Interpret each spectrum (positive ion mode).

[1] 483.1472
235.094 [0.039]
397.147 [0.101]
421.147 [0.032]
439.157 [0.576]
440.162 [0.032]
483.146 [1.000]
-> C20H28NaO12+; most likely C20H28O12 as [M+Na]+. No structure assigned. CE 27.5.
Peak assignments: 235.094 = C11H16NaO4+; 397.147 = C17H26NaO9+; 421.147 = C19H26NaO9+; 439.157 = C19H28NaO10+; 483.146 = C20H28NaO12+ (precursor)
Candidates for C20H28O12 [M+Na]+, with the chance of each: COc1cc(CCCO)cc(OC)c1OC1OC(COC(=O)CC(=O)O)C(O)C(O)C1O (in silico) (0.15); other (0.85)

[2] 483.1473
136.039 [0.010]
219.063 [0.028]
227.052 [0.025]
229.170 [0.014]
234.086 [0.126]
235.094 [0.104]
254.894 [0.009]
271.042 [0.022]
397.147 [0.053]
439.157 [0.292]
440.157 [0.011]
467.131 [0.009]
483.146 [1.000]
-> C20H28NaO12+; most likely C20H28O12 as [M+Na]+. No structure assigned. CE 27.5.
Peak assignments: 219.063 = C10H12NaO4+; 227.052 = C8H12NaO6+; 234.086 = C11H15NaO4+•; 235.094 = C11H16NaO4+; 271.042 = C9H12NaO8+; 397.147 = C17H26NaO9+; 439.157 = C19H28NaO10+; 483.146 = C20H28NaO12+ (precursor)
Candidates for C20H28O12 [M+Na]+, with the chance of each: COc1cc(CCCO)cc(OC)c1OC1OC(COC(=O)CC(=O)O)C(O)C(O)C1O (in silico) (0.15); other (0.85)

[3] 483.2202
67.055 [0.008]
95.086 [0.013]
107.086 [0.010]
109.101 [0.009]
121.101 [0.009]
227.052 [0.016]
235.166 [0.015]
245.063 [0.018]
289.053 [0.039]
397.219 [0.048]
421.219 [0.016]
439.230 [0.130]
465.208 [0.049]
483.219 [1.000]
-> C22H36NaO10+; most likely C22H36O10 as [M+Na]+. No structure assigned. CE 27.5.
Peak assignments: 67.055 = C5H7+; 95.086 = C7H11+; 107.086 = C8H11+; 109.101 = C8H13+; 121.101 = C9H13+; 227.052 = C8H12NaO6+; 235.166 = C13H24NaO2+; 245.063 = C8H14NaO7+; 289.053 = C9H14NaO9+; 439.230 = C21H36NaO8+; 483.219 = C22H36NaO10+ (precursor)

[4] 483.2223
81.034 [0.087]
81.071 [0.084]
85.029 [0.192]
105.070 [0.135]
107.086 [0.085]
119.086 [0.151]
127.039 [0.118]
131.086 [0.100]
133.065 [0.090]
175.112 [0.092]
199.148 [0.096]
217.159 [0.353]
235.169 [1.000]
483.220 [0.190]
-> Composition C24H35O10+; not identified further. CE 27.5.
Peak assignments: 81.034 = C5H5O+; 81.071 = C6H9+; 85.029 = C4H5O2+; 105.070 = C8H9+; 107.086 = C8H11+; 119.086 = C9H11+; 127.039 = C6H7O3+; 131.086 = C10H11+; 133.065 = C9H9O+; 175.112 = C12H15O+; 199.148 = C15H19+; 217.159 = C15H21O+; 235.169 = C15H23O2+; 483.220 = C24H35O10+ (precursor)

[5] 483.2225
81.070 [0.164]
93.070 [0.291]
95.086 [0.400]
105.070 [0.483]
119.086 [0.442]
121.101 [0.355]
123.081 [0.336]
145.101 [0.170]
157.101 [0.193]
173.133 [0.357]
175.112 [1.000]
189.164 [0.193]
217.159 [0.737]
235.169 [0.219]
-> Composition C24H35O10+; not identified further. CE 27.5.
Peak assignments: 81.070 = C6H9+; 93.070 = C7H9+; 95.086 = C7H11+; 105.070 = C8H9+; 119.086 = C9H11+; 121.101 = C9H13+; 123.081 = C8H11O+; 145.101 = C11H13+; 157.101 = C12H13+; 173.133 = C13H17+; 175.112 = C12H15O+; 189.164 = C14H21+; 217.159 = C15H21O+; 235.169 = C15H23O2+

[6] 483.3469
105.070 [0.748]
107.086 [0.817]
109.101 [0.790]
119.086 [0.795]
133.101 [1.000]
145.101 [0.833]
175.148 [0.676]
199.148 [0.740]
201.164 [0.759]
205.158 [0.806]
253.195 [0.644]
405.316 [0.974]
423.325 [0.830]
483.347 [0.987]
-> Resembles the [M+H-H2O]+ spectrum of methyl betulonate (C=C(C)C1CCC2(C(=O)OC)CCC3(C)C(CCC4C5(C)CCC(=O)C(C)(C)C5CCC43C)C12, m/z 451.3571); the precursor differs by +O2. That gives C31H47O4+. Suggests two more oxygens. The scaffold is a hypothesis. CE 27.5.
Peak assignments: 105.070 = C8H9+; 107.086 = C8H11+; 109.101 = C8H13+; 119.086 = C9H11+; 133.101 = C10H13+; 145.101 = C11H13+; 175.148 = C13H19+; 199.148 = C15H19+; 201.164 = C15H21+; 253.195 = C19H25+; 423.325 = C29H43O2+; 483.347 = C31H47O4+ (precursor)

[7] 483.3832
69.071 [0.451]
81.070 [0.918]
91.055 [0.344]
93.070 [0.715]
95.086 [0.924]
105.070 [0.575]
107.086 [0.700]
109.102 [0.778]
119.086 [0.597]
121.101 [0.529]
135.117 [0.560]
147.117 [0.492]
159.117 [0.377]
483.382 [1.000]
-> C32H51O3+; most likely C32H50O3 as [M+H]+. No structure assigned. CE 27.5.
Peak assignments: 69.071 = C5H9+; 81.070 = C6H9+; 91.055 = C7H7+; 93.070 = C7H9+; 95.086 = C7H11+; 105.070 = C8H9+; 107.086 = C8H11+; 109.102 = C8H13+; 119.086 = C9H11+; 121.101 = C9H13+; 135.117 = C10H15+; 147.117 = C11H15+; 159.117 = C12H15+; 483.382 = C32H51O3+ (precursor)

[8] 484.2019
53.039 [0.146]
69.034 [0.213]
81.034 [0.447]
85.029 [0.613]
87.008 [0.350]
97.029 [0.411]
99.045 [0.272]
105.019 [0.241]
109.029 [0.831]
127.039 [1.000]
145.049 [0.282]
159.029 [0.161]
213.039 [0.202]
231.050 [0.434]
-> C19H34NO13+; most likely C19H30O13 as [M+NH4]+. No structure assigned. CE 27.5.
Peak assignments: 53.039 = C4H5+; 69.034 = C4H5O+; 81.034 = C5H5O+; 85.029 = C4H5O2+; 87.008 = C3H3O3+; 97.029 = C5H5O2+; 99.045 = C5H7O2+; 105.019 = C3H5O4+; 109.029 = C6H5O2+; 127.039 = C6H7O3+; 145.049 = C6H9O4+; 159.029 = C6H7O5+; 213.039 = C9H9O6+; 231.050 = C9H11O7+
